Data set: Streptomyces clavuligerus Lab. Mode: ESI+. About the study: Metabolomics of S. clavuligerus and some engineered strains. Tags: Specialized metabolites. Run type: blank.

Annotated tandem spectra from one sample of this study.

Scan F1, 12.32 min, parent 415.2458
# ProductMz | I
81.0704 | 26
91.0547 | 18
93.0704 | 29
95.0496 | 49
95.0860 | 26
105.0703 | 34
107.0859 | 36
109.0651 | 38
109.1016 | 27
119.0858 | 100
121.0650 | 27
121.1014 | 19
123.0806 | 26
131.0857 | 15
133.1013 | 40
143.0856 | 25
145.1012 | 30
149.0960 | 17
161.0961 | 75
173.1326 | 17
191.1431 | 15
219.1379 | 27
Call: The ion is C25H35O5+. Estimated probability 0.98.
Assigned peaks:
81.0704 C6H9+
91.0547 C7H7+
93.0704 C7H9+
95.0496 C6H7O+
95.0860 C7H11+
105.0703 C8H9+
107.0859 C8H11+
109.0651 C7H9O+
109.1016 C8H13+
119.0858 C9H11+
121.0650 C8H9O+
121.1014 C9H13+
123.0806 C8H11O+
131.0857 C10H11+
133.1013 C10H13+
143.0856 C11H11+
145.1012 C11H13+
149.0960 C10H13O+
161.0961 C11H13O+
173.1326 C13H17+
191.1431 C13H19O+
219.1379 C14H19O2+ loss of C11H16O3

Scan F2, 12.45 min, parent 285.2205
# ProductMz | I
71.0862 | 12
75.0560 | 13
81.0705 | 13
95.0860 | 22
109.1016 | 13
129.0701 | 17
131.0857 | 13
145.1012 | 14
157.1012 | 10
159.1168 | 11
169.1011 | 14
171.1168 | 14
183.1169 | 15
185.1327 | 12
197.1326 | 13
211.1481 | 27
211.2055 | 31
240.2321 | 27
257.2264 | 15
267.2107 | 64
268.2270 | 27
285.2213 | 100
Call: The ion is C20H29O+. Estimated probability 1.00.
Assigned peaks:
71.0862 C5H11+
81.0705 C6H9+
95.0860 C7H11+ loss of C13H18O
109.1016 C8H13+ loss of C12H16O
129.0701 C10H9+ loss of C10H20O
131.0857 C10H11+ loss of C10H18O
145.1012 C11H13+ loss of C9H16O
157.1012 C12H13+ loss of C8H16O
159.1168 C12H15+ loss of C8H14O
169.1011 C13H13+ loss of C7H16O
171.1168 C13H15+ loss of C7H14O
183.1169 C14H15+ loss of C6H14O
185.1327 C14H17+ loss of C6H12O
197.1326 C15H17+ loss of C5H12O
211.1481 C16H19+ loss of C4H10O
257.2264 C19H29+ loss of CO
267.2107 C20H27+ loss of H2O
285.2213 precursor

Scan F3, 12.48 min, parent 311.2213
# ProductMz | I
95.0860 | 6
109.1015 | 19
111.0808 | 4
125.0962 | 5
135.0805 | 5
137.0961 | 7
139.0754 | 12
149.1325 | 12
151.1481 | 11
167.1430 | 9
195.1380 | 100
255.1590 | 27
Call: The ion is C18H31O4+. Estimated probability 0.98.
Assigned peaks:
95.0860 C7H11+
109.1015 C8H13+
111.0808 C7H11O+
125.0962 C8H13O+ loss of C10H18O3
135.0805 C9H11O+ loss of C9H20O3
137.0961 C9H13O+ loss of C9H18O3
139.0754 C8H11O2+ loss of C10H20O2
149.1325 C11H17+ loss of C7H14O4
151.1481 C11H19+ loss of C7H12O4
167.1430 C11H19O+ loss of C7H12O3
195.1380 C12H19O2+ loss of C6H12O2
255.1590 C14H23O4+ loss of C4H8

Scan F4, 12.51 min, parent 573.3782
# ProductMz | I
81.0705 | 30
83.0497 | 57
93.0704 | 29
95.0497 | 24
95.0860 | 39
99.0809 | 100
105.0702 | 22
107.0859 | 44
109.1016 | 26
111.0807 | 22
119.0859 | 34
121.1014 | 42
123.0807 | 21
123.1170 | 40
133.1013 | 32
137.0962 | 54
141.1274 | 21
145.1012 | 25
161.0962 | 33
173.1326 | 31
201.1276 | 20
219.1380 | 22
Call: Level 3: related to the [M+H]+ ion of carbenoxolone, CC1(C(=O)O)CCC2(C)CCC3(C)C(=CC(=O)C4C5(C)CCC(OC(=O)CCC(=O)O)C(C)(C)C5CCC43C)C2C1, with +H2 (+2.0157 Da). Likely C34H52O7, observed as [M+H]+. The scaffold is a hypothesis.
Assigned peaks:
81.0705 C6H9+
83.0497 C5H7O+
93.0704 C7H9+
95.0497 C6H7O+
95.0860 C7H11+
105.0702 C8H9+
107.0859 C8H11+
109.1016 C8H13+
111.0807 C7H11O+
119.0859 C9H11+
121.1014 C9H13+
123.0807 C8H11O+
123.1170 C9H15+
133.1013 C10H13+
137.0962 C9H13O+
141.1274 C9H17O+
145.1012 C11H13+
161.0962 C11H13O+
173.1326 C13H17+

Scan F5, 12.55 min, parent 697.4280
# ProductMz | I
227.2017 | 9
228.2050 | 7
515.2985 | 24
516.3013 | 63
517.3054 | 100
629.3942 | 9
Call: Unknown.

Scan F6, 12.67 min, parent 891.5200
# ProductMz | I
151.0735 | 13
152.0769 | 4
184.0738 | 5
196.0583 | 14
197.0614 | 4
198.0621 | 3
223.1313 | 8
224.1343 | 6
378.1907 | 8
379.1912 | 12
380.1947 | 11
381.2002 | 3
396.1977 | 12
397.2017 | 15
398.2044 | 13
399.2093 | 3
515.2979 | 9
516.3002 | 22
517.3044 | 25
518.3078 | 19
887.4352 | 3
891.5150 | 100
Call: Unknown.

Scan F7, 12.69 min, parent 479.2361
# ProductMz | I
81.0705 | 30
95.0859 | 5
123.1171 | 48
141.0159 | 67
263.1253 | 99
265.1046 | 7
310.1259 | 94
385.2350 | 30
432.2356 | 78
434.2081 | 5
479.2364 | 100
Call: Likely formula C22H36N2O8 ([M+Na]+, ion C22H36N2NaO8+). Estimated probability 0.92.
Assigned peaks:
81.0705 C6H9+
95.0859 C7H11+
123.1171 C9H15+
141.0159 C4H6NaO4+
263.1253 C13H20NaO4+
265.1046 C12H18NaO5+
310.1259 C13H21NNaO6+ loss of C9H15NO2
385.2350 C19H33N2O6+ loss of C3H3NaO2
479.2364 precursor

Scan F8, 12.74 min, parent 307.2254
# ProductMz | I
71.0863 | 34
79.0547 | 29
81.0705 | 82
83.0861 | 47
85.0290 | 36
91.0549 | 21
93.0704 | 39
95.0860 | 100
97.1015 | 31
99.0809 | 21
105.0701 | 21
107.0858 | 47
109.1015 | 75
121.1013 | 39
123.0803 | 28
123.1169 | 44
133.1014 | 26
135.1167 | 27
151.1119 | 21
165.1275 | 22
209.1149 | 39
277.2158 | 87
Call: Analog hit: FA 18:4 | [M+H]+ | delta +30.0106 | +CH2O. Formula C19H30O3, [M+H]+. The formula is firmer than the structure.
Assigned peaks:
71.0863 C5H11+
79.0547 C6H7+
81.0705 C6H9+
83.0861 C6H11+
85.0290 C4H5O2+
91.0549 C7H7+
93.0704 C7H9+
95.0860 C7H11+
99.0809 C6H11O+
105.0701 C8H9+
107.0858 C8H11+
109.1015 C8H13+ loss of C11H18O3
121.1013 C9H13+ loss of C10H18O3
123.0803 C8H11O+ loss of C11H20O2
123.1169 C9H15+ loss of C10H16O3
133.1014 C10H13+ loss of C9H18O3
135.1167 C10H15+ loss of C9H16O3
151.1119 C10H15O+ loss of C9H16O2
165.1275 C11H17O+ loss of C8H14O2
277.2158 C18H29O2+ loss of CH2O

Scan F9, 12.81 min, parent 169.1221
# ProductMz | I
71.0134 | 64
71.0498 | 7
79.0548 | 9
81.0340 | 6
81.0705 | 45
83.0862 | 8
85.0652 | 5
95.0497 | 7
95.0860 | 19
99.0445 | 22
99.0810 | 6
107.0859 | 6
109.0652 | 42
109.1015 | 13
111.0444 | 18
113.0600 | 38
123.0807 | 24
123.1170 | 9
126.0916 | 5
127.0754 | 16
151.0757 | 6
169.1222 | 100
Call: The ion is C10H17O2+. Estimated probability 1.00.
Assigned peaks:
71.0134 C3H3O2+ loss of C7H14
71.0498 C4H7O+ loss of C6H10O
79.0548 C6H7+ loss of C4H10O2
81.0340 C5H5O+ loss of C5H12O
81.0705 C6H9+ loss of C4H8O2
83.0862 C6H11+ loss of C4H6O2
85.0652 C5H9O+ loss of C5H8O
95.0497 C6H7O+ loss of C4H10O
95.0860 C7H11+ loss of C3H6O2
99.0445 C5H7O2+ loss of C5H10
99.0810 C6H11O+ loss of C4H6O
107.0859 C8H11+ loss of C2H6O2
109.0652 C7H9O+ loss of C3H8O
109.1015 C8H13+ loss of C2H4O2
111.0444 C6H7O2+ loss of C4H10
113.0600 C6H9O2+ loss of C4H8
123.0807 C8H11O+ loss of C2H6O
123.1170 C9H15+ loss of CH2O2
127.0754 C7H11O2+ loss of C3H6
169.1222 precursor

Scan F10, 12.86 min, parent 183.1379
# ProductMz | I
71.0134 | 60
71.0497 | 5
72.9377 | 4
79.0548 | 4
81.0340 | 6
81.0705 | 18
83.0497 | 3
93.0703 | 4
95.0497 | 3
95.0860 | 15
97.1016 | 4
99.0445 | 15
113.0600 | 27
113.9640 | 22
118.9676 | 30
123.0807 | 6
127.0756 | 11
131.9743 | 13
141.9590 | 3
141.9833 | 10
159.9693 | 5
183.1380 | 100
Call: Likely formula C11H18O2 ([M+H]+, ion C11H19O2+). Estimated probability 0.97.
Assigned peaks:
71.0134 C3H3O2+ loss of C8H16
71.0497 C4H7O+ loss of C7H12O
79.0548 C6H7+ loss of C5H12O2
81.0340 C5H5O+ loss of C6H14O
81.0705 C6H9+ loss of C5H10O2
83.0497 C5H7O+ loss of C6H12O
93.0703 C7H9+ loss of C4H10O2
95.0497 C6H7O+ loss of C5H12O
95.0860 C7H11+ loss of C4H8O2
97.1016 C7H13+ loss of C4H6O2
99.0445 C5H7O2+ loss of C6H12
113.0600 C6H9O2+ loss of C5H10
123.0807 C8H11O+ loss of C3H8O
127.0756 C7H11O2+ loss of C4H8
183.1380 precursor
Ranked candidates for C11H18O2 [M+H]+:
2-hexyl-2,3-dihydropyran-4-one, CCCCCCC1CC(=O)C=CO1 (0.14)
other (0.86)

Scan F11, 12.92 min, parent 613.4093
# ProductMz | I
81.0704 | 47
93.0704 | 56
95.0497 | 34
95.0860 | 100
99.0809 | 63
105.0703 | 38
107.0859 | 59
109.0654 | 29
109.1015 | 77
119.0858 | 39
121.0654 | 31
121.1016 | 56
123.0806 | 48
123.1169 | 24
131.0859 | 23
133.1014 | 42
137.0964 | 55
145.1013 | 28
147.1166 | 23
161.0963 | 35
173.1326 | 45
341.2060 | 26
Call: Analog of carbenoxolone (CC1(C(=O)O)CCC2(C)CCC3(C)C(=CC(=O)C4C5(C)CCC(OC(=O)CCC(=O)O)C(C)(C)C5CCC43C)C2C1); mass difference +42.0470, +C3H6. So [M+H]+ of C37H56O7. Treat the relationship as a lead only.
Assigned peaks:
81.0704 C6H9+
93.0704 C7H9+
95.0497 C6H7O+
95.0860 C7H11+
105.0703 C8H9+
107.0859 C8H11+
109.0654 C7H9O+
109.1015 C8H13+
119.0858 C9H11+
121.0654 C8H9O+
121.1016 C9H13+
123.0806 C8H11O+
123.1169 C9H15+
131.0859 C10H11+
133.1014 C10H13+
137.0964 C9H13O+
145.1013 C11H13+
147.1166 C11H15+
161.0963 C11H13O+
173.1326 C13H17+

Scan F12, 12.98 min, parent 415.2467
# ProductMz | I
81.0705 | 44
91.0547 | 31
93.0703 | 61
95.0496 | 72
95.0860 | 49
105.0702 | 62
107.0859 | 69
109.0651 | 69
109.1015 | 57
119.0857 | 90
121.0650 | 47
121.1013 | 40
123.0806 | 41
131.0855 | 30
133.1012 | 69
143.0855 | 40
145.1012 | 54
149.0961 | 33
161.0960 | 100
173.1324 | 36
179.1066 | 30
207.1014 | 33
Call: The ion is C25H35O5+. Estimated probability 0.98.
Assigned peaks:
81.0705 C6H9+
91.0547 C7H7+
93.0703 C7H9+
95.0496 C6H7O+
95.0860 C7H11+
105.0702 C8H9+
107.0859 C8H11+
109.0651 C7H9O+
109.1015 C8H13+
119.0857 C9H11+
121.0650 C8H9O+
121.1013 C9H13+
123.0806 C8H11O+
131.0855 C10H11+
133.1012 C10H13+
143.0855 C11H11+
145.1012 C11H13+
149.0961 C10H13O+
161.0960 C11H13O+
173.1324 C13H17+
179.1066 C11H15O2+
207.1014 C12H15O3+

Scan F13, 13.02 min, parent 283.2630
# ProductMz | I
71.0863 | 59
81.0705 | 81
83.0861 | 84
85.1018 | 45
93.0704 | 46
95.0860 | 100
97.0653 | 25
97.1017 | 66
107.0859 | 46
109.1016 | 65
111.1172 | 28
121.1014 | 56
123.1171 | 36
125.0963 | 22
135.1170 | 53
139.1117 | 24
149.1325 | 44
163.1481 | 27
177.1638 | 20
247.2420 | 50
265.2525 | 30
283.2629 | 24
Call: Level 3: C18H34O2 | [M+H]+ | FA 18:1 or isomer. Class: fatty acid.
Assigned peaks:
71.0863 C5H11+
81.0705 C6H9+
83.0861 C6H11+
85.1018 C6H13+ loss of C12H22O2
93.0704 C7H9+ loss of C11H26O2
95.0860 C7H11+ loss of C11H24O2
97.0653 C6H9O+ loss of C12H26O
97.1017 C7H13+ loss of C11H22O2
107.0859 C8H11+ loss of C10H24O2
109.1016 C8H13+ loss of C10H22O2
111.1172 C8H15+ loss of C10H20O2
121.1014 C9H13+ loss of C9H22O2
123.1171 C9H15+ loss of C9H20O2
125.0963 C8H13O+ loss of C10H22O
135.1170 C10H15+ loss of C8H20O2
139.1117 C9H15O+ loss of C9H20O
149.1325 C11H17+ loss of C7H18O2
247.2420 C18H31+ loss of 2 H2O
265.2525 C18H33O+ loss of H2O
283.2629 precursor

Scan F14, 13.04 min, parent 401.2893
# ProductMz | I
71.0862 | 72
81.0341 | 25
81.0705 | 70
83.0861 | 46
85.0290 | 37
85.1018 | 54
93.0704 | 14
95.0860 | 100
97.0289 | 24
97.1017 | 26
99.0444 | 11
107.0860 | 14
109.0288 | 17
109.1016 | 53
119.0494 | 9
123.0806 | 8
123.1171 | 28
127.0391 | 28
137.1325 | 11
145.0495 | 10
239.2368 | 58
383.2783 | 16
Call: The ion is C22H41O6+. Estimated probability 1.00.
Assigned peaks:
71.0862 C5H11+
81.0341 C5H5O+
81.0705 C6H9+
83.0861 C6H11+
85.0290 C4H5O2+
85.1018 C6H13+
93.0704 C7H9+
95.0860 C7H11+
97.0289 C5H5O2+
97.1017 C7H13+
99.0444 C5H7O2+
107.0860 C8H11+
109.0288 C6H5O2+
109.1016 C8H13+
119.0494 C8H7O+
123.0806 C8H11O+
123.1171 C9H15+
127.0391 C6H7O3+
137.1325 C10H17+
145.0495 C6H9O4+
239.2368 C16H31O+ loss of C6H10O5

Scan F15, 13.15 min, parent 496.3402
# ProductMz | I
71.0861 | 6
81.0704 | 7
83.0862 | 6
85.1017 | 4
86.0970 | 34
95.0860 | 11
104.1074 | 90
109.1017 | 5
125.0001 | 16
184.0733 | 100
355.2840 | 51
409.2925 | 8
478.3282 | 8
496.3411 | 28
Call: [M+H]+ of LPC 16:0, C24H50NO7P (rule-based lipid annotation).
Assigned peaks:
71.0861 C5H11+
81.0704 C6H9+
83.0862 C6H11+
85.1017 C6H13+
86.0970 C5H12N+
95.0860 C7H11+
104.1074 C5H14NO+
109.1017 C8H13+
125.0001 C2H6O4P+
184.0733 C5H15NO4P+
355.2840 C21H39O4+ loss of C3H12NO3P
478.3282 C24H49NO6P+ loss of H2O
496.3411 precursor

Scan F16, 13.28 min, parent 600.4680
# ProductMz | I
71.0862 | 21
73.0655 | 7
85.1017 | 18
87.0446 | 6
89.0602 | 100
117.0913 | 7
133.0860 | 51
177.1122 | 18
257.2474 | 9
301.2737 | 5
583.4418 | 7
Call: [M+NH4]+ of Polidocanol (C30H62O10); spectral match. CCCCCCCCCCCCOCCOCCOCCOCCOCCOCCOCCOCCOCCO Branching and double-bond position are not determined by this spectrum. Belongs to Organic oxygen compounds / Organooxygen compounds.
Assigned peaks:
71.0862 C5H11+
73.0655 C4H9O+
85.1017 C6H13+
87.0446 C4H7O2+
89.0602 C4H9O2+
117.0913 C6H13O2+
133.0860 C6H13O3+
177.1122 C8H17O4+
257.2474 C16H33O2+
301.2737 C18H37O3+
583.4418 C30H63O10+ loss of NH3

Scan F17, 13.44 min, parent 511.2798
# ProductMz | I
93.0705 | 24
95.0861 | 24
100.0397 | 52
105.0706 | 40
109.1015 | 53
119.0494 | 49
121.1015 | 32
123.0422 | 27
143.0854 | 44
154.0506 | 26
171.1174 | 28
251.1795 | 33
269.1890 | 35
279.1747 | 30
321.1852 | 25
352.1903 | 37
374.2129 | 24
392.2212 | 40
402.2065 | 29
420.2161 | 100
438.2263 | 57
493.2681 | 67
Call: Likely formula C29H38N2O6 ([M+H]+, ion C29H39N2O6+). Estimated probability 0.96.
Assigned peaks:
93.0705 C7H9+
95.0861 C7H11+
100.0397 C4H6NO2+
105.0706 C8H9+
109.1015 C8H13+
119.0494 C8H7O+
121.1015 C9H13+
143.0854 C11H11+
154.0506 C7H8NO3+
171.1174 C13H15+
251.1795 C19H23+
279.1747 C20H23O+
321.1852 C22H25O2+ loss of C7H14N2O4
352.1903 C22H26NO3+ loss of C7H13NO3
374.2129 C25H28NO2+ loss of C4H11NO4
392.2212 C25H30NO3+ loss of C4H9NO3
402.2065 C26H28NO3+ loss of C3H11NO3
420.2161 C26H30NO4+ loss of C3H9NO2
Ranked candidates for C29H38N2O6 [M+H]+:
Maltophilin, CCC1CC2CC3C4CC=CC(=O)NCCC(O)C5NC(=O)C(=C(O)C=CC4CC(=O)C3C2C1C)C5=O (0.10)
other (0.90)

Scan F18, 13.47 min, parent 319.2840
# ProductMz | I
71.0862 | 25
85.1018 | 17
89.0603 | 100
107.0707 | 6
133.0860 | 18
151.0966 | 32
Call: [M+H]+, C18H38O4, CCCCCCCCCCCCOCCOCCOCCO, Triethylene Glycol Monododecyl Ether [level 2] Chain isomers are possible.
Assigned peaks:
71.0862 C5H11+
85.1018 C6H13+
107.0707 C4H11O3+
151.0966 C6H15O4+ loss of C12H24

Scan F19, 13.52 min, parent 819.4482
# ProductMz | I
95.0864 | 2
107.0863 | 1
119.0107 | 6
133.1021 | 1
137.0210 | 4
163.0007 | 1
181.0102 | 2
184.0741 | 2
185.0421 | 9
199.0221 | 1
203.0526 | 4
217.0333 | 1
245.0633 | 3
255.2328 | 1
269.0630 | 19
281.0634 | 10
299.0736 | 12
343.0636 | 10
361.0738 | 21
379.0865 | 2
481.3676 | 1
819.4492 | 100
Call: Likely formula C42H68O14 ([M+Na]+, ion C42H68NaO14+). Likely class: Prenol lipids. Estimated probability 0.98.
Assigned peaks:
95.0864 C7H11+
107.0863 C8H11+
119.0107 C5H4NaO2+
133.1021 C10H13+
137.0210 C5H6NaO3+
163.0007 C6H4NaO4+
181.0102 C6H6NaO5+
184.0741 C9H12O4+•
185.0421 C6H10NaO5+
199.0221 C6H8NaO6+
203.0526 C6H12NaO6+
245.0633 C8H14NaO7+
255.2328 C16H31O2+
269.0630 C10H14NaO7+
281.0634 C11H14NaO7+
299.0736 C11H16NaO8+
343.0636 C12H16NaO10+
361.0738 C12H18NaO11+
819.4492 precursor
Ranked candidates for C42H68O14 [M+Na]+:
Soyasaponin III, CC1(C)CC(O)C2(C)CCC3(C)C(=CCC4C5(C)CCC(OC6OC(C(=O)O)C(O)C(O)C6OC6OC(CO)C(O)C(O)C6O)C(C)(CO)C5CCC43C)C2C1 (0.47)
CC1(C)CCC2(CO)C(O)CC3(C)C(=CCC4C5(C)CCC(OC6OC(C(=O)O)C(O)C(O)C6OC6OC(CO)C(O)C(O)C6O)C(C)(C)C5CCC43C)C2C1 (0.05)
CC1(C)CCC2(C(=O)O)CCC3(C)C(CCC4C5(C)CCCC(C)(OC6OC(C(=O)O)C(O)C(O)C6OC6OC(CO)C(O)C(O)C6O)C5CCC43C)C2(C)C1 (0.04)
other (0.44)

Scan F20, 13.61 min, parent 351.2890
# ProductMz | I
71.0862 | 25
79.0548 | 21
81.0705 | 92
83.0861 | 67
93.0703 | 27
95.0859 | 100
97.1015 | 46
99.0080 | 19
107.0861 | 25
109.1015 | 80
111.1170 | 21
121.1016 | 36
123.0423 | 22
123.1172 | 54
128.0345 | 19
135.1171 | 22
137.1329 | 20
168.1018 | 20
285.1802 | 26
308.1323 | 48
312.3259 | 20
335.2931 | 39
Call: The ion is C22H39O3+. Estimated probability 0.98.
Assigned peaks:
71.0862 C5H11+
79.0548 C6H7+
81.0705 C6H9+
83.0861 C6H11+
93.0703 C7H9+
95.0859 C7H11+
97.1015 C7H13+
99.0080 C4H3O3+
107.0861 C8H11+
109.1015 C8H13+
111.1170 C8H15+
121.1016 C9H13+
123.1172 C9H15+
135.1171 C10H15+
137.1329 C10H17+

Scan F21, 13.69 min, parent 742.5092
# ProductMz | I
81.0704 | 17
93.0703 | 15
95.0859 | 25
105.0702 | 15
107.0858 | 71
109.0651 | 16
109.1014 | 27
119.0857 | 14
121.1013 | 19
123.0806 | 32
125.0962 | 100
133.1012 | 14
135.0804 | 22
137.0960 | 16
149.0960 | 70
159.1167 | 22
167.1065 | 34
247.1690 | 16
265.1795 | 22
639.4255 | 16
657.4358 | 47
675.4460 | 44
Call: Nigericin, COC1CC(CC2CCC(C)C(C(C)C(=O)O)O2)OC2(OC(C)(C3CCC(C)(C4OC(C5OC(O)(CO)C(C)CC5C)CC4C)O3)CC2C)C1C or a close isomer (C40H68O11, [M+NH4]+). Estimated probability 0.92.
Assigned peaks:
81.0704 C6H9+
93.0703 C7H9+
95.0859 C7H11+
105.0702 C8H9+
107.0858 C8H11+
109.0651 C7H9O+
109.1014 C8H13+
119.0857 C9H11+
121.1013 C9H13+
123.0806 C8H11O+
125.0962 C8H13O+
133.1012 C10H13+
135.0804 C9H11O+
137.0960 C9H13O+
149.0960 C10H13O+
159.1167 C12H15+
167.1065 C10H15O2+
247.1690 C16H23O2+
265.1795 C16H25O3+
639.4255 C39H59O7+ loss of CH13NO4
657.4358 C39H61O8+ loss of CH11NO3
675.4460 C39H63O9+ loss of CH9NO2
Ranked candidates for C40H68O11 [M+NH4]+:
Nigericin, COC1CC(CC2CCC(C)C(C(C)C(=O)O)O2)OC2(OC(C)(C3CCC(C)(C4OC(C5OC(O)(CO)C(C)CC5C)CC4C)O3)CC2C)C1C (0.26)
Abierixin, COC1CC(CC(O)CCC(C)C=C(C)C(=O)O)OC2(OC(C)(C3CCC(C)(C4OC(C5OC(O)(CO)C(C)CC5C)CC4C)O3)CC2C)C1C (0.12)
CC1CC(C)C(O)(CO)OC1C1CC(C)C(C2(C)CCC(C3(C)CC(C)C4(OC(CC5CCC(C)C(C(C)C(=O)O)O5)CC(CO)C4C)O3)O2)O1 (0.04)
other (0.58)

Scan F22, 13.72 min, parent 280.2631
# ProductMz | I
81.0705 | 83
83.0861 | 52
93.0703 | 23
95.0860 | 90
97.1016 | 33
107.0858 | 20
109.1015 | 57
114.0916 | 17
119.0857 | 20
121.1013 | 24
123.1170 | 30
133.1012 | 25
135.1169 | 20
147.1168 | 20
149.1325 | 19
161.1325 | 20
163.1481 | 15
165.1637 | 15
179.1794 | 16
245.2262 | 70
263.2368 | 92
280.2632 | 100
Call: The ion is C18H34NO+. Likely class: Fatty Acyls. Estimated probability 0.99.
Assigned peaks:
81.0705 C6H9+ loss of C12H25NO
83.0861 C6H11+ loss of C12H23NO
93.0703 C7H9+ loss of C11H25NO
95.0860 C7H11+ loss of C11H23NO
97.1016 C7H13+ loss of C11H21NO
107.0858 C8H11+ loss of C10H23NO
109.1015 C8H13+ loss of C10H21NO
114.0916 C6H12NO+ loss of C12H22
119.0857 C9H11+ loss of C9H23NO
121.1013 C9H13+ loss of C9H21NO
123.1170 C9H15+ loss of C9H19NO
133.1012 C10H13+ loss of C8H21NO
135.1169 C10H15+ loss of C8H19NO
147.1168 C11H15+ loss of C7H19NO
149.1325 C11H17+ loss of C7H17NO
163.1481 C12H19+ loss of C6H15NO
165.1637 C12H21+ loss of C6H13NO
179.1794 C13H23+ loss of C5H11NO
245.2262 C18H29+ loss of H2O + NH3
263.2368 C18H31O+ loss of NH3
280.2632 precursor

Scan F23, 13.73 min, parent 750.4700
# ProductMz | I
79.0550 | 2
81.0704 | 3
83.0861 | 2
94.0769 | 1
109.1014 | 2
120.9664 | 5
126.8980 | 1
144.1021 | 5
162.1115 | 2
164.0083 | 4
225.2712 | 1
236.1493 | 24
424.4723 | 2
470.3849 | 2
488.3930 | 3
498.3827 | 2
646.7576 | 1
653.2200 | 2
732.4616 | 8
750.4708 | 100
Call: C41H61FN7O5+ fits the precursor and fragments; [M+H]+ of C41H60FN7O5. Structure not assigned.
Assigned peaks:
81.0704 C6H9+
83.0861 C6H11+
109.1014 C8H13+
144.1021 C7H14NO2+
236.1493 C10H22NO5+
488.3930 C23H50N7O4+
732.4616 C41H59FN7O4+ loss of H2O
750.4708 precursor

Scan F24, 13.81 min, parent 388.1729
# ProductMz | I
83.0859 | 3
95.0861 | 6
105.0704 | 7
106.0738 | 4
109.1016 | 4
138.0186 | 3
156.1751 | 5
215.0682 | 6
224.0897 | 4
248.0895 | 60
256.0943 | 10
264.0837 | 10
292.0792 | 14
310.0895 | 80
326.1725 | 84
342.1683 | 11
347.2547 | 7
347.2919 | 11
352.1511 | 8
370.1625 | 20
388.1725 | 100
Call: Likely formula C19H27NO6 ([M+Na]+, ion C19H27NNaO6+). Estimated probability 0.96.
Assigned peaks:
83.0859 C6H11+
95.0861 C7H11+
105.0704 C8H9+
109.1016 C8H13+
138.0186 C6H4NO3+
156.1751 C10H22N+
215.0682 C11H12NaO3+ loss of C8H15NO3
224.0897 C9H15NNaO4+ loss of C10H12O2
248.0895 C11H15NNaO4+ loss of C8H12O2
256.0943 C13H15NNaO3+ loss of C6H12O3
264.0837 C11H15NNaO5+ loss of C8H12O
292.0792 C12H15NNaO6+ loss of C7H12
326.1725 C18H25NNaO3+ loss of CH2O3
342.1683 C18H25NNaO4+ loss of CH2O2
370.1625 C19H25NNaO5+ loss of H2O
388.1725 precursor
Ranked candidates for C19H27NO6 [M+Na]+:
Harzianic acid, CCCC=CC=CC(O)=C1C(=O)C(CC(O)(C(=O)O)C(C)C)N(C)C1=O (0.44)
CCCC=CC=CC(O)=C1C(=O)NC(CC(O)(C(=O)O)C(C)CC)C1=O (in silico) (0.03)
other (0.53)

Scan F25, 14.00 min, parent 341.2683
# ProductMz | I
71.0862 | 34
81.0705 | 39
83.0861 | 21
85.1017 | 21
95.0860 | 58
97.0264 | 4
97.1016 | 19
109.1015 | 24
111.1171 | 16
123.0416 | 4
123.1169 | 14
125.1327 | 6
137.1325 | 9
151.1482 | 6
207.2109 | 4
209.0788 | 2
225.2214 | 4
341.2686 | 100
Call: The ion is C20H37O4+. Estimated probability 0.99.
Assigned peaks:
71.0862 C5H11+
81.0705 C6H9+
83.0861 C6H11+
85.1017 C6H13+
95.0860 C7H11+
97.1016 C7H13+
109.1015 C8H13+
111.1171 C8H15+
123.1169 C9H15+
125.1327 C9H17+
137.1325 C10H17+
151.1482 C11H19+ loss of C9H18O4
207.2109 C15H27+ loss of C5H10O4
225.2214 C15H29O+ loss of C5H8O3
341.2686 precursor
